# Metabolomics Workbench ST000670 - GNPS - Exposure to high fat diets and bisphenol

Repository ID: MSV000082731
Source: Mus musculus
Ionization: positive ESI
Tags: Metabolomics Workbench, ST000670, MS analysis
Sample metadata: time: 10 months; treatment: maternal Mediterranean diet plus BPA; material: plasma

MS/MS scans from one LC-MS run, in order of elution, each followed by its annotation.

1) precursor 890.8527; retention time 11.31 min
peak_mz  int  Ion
890.854  886  C57H112NO5+ (precursor)
873.826  111  C57H109O5+ (NH3 lost)
617.587  476  C41H77O3+
603.534  89
593.587  1000  C39H77O3+
591.571  299  C39H75O3+
589.555  166  C39H73O3+
575.503  133
Call: Best ion formula, uncertain: C57H112NO5+.

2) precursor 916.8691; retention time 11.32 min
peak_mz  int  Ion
916.870  1000  C59H114NO5+ (precursor)
899.843  204  C59H111O5+ (NH3 lost)
895.810  575
643.603  110  C43H79O3+
629.550  44
619.604  985  C41H79O3+
617.588  520  C41H77O3+
601.519  151
589.556  121  C39H73O3+
Call: Best ion formula, uncertain: C59H114NO5+.

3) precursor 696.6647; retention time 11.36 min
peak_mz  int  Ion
696.661  315  C47H86NO2+ (precursor)
581.541  247
579.535  32
397.382  545  C29H49+
383.365  33
383.330  415  C27H43O+
369.351  1000  C27H45+
328.232  96
327.229  114
161.131  36
147.116  34
Call: Lipid: CE 20:1 (C47H82O2, [M+NH4]+).

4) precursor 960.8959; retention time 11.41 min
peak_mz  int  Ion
960.896  1000  C61H118NO6+ (precursor)
943.869  8  C61H115O6+ (NH3 lost)
788.612  56
689.646  11  C45H85O4+
687.629  115  C45H83O4+
663.627  136  C43H83O4+
661.613  153  C43H81O4+
659.597  27  C43H79O4+
633.581  19  C41H77O4+
631.567  37  C41H75O4+
603.535  88  C39H71O4+
577.517  10  C37H69O4+
575.503  118  C37H67O4+
184.074  9
Call: [M+NH4]+ of TG 58:2, C61H114O6 (rule-based lipid annotation). Sum composition; the individual chains are not resolved.

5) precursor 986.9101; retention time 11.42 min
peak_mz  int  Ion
986.912  1000  C63H120NO6+ (precursor)
969.887  26  C63H117O6+ (NH3 lost)
965.852  266
960.899  15  C61H118NO6+ (C2H2 lost)
689.645  185  C45H85O4+
687.629  187  C45H83O4+
659.597  19  C43H79O4+
631.563  8
629.549  16  C41H73O4+
603.533  13  C39H71O4+
601.519  183  C39H69O4+
Call: Level 3: TG 60:3 | C63H116O6 | [M+NH4]+.

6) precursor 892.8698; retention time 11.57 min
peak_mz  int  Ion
892.868  893  C57H114NO5+ (precursor)
875.842  162  C57H111O5+ (NH3 lost)
621.619  43  C41H81O3+
619.601  817  C41H79O3+
605.549  89
593.586  1000  C39H77O3+
591.570  191  C39H75O3+
577.518  156
565.554  93  C37H73O3+
Call: Best ion formula, uncertain: C57H114NO5+.

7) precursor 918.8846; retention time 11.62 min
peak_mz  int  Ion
918.883  1000  C59H116NO5+ (precursor)
901.857  118  C59H113O5+ (NH3 lost)
782.569  838
645.616  279  C43H81O3+
621.616  961  C41H81O3+
619.602  438  C41H79O3+
617.587  290  C41H77O3+
603.534  137
591.571  52  C39H75O3+
589.552  36
575.504  76
184.074  68
Call: Best ion formula, uncertain: C59H116NO5+.

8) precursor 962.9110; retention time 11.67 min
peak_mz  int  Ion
962.911  1000  C61H120NO6+ (precursor)
945.880  7
691.658  9  C45H87O4+
689.645  218  C45H85O4+
663.629  228  C43H83O4+
661.612  34  C43H81O4+
635.596  7
633.583  36  C41H77O4+
605.549  36  C39H73O4+
577.519  213  C37H69O4+
549.488  7
492.406  23  C30H54NO4+
Call: Lipid: TG 58:1 (C61H116O6, [M+NH4]+).

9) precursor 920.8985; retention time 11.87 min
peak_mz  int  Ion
920.899  903  C59H118NO5+ (precursor)
903.872  171  C59H115O5+ (NH3 lost)
649.646  34
647.632  616  C43H83O3+
633.578  45
621.618  1000  C41H81O3+
619.603  393  C41H79O3+
605.550  130
593.587  180  C39H77O3+
591.566  46
577.520  79
369.351  51  C27H45+
Call: Best ion formula, uncertain: C59H118NO5+.

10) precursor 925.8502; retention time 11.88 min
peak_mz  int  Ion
925.854  1000  C59H114NaO5+ (precursor)
920.900  101
920.831  15
903.868  19
649.647  6  C43H85O3+
647.634  79
633.589  7
621.617  120  C41H81O3+
619.601  53
605.551  21
593.582  29
591.563  6
577.515  12  C35H70NaO4+
369.356  7
Call: Best ion formula, uncertain: C59H114NaO5+.
